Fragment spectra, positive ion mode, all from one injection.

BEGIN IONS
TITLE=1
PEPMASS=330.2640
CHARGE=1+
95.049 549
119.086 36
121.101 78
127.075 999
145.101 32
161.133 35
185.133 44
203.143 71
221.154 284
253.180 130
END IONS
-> C18H36NO4+; most likely C18H32O4 as [M+NH4]+. No structure assigned. (p = 0.90). Elutes at 542 s.
Peaks:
- 253.180 = C15H25O3+
- 127.075 = C7H11O2+
- 121.101 = C9H13+
- 95.049 = C6H7O+

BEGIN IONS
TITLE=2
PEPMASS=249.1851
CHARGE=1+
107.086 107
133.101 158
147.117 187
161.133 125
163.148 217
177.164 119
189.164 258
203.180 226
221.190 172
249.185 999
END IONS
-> The ion is C16H25O2+. (p = 1.00). Elutes at 545 s.
Peaks:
- 249.185 = C16H25O2+ (precursor)
- 221.190 = C15H25O+
- 203.180 = C15H23+
- 189.164 = C14H21+
- 177.164 = C13H21+
- 163.148 = C12H19+
- 161.133 = C12H17+
- 147.117 = C11H15+
- 133.101 = C10H13+
- 107.086 = C8H11+

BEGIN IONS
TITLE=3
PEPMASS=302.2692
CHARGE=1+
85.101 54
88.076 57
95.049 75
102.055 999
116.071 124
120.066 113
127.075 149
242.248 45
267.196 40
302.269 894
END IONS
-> The ion is C17H36NO3+. (p = 0.91). Elutes at 545 s.
Peaks:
- 302.269 = C17H36NO3+ (precursor)
- 242.248 = C15H32NO+
- 127.075 = C7H11O2+
- 120.066 = C4H10NO3+
- 116.071 = C5H10NO2+
- 102.055 = C4H8NO2+
- 95.049 = C6H7O+
- 88.076 = C4H10NO+
- 85.101 = C6H13+

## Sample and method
Source given for the study: environmental samples
Mass spectrometer: Q Exactive
Study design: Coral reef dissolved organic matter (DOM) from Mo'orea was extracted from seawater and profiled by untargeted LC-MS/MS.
Setting: coral reef, Mo'orea
Method: Q Exactive LC-MS/MS, PPL extract
Material: seawater DOM (PPL extract)
Title: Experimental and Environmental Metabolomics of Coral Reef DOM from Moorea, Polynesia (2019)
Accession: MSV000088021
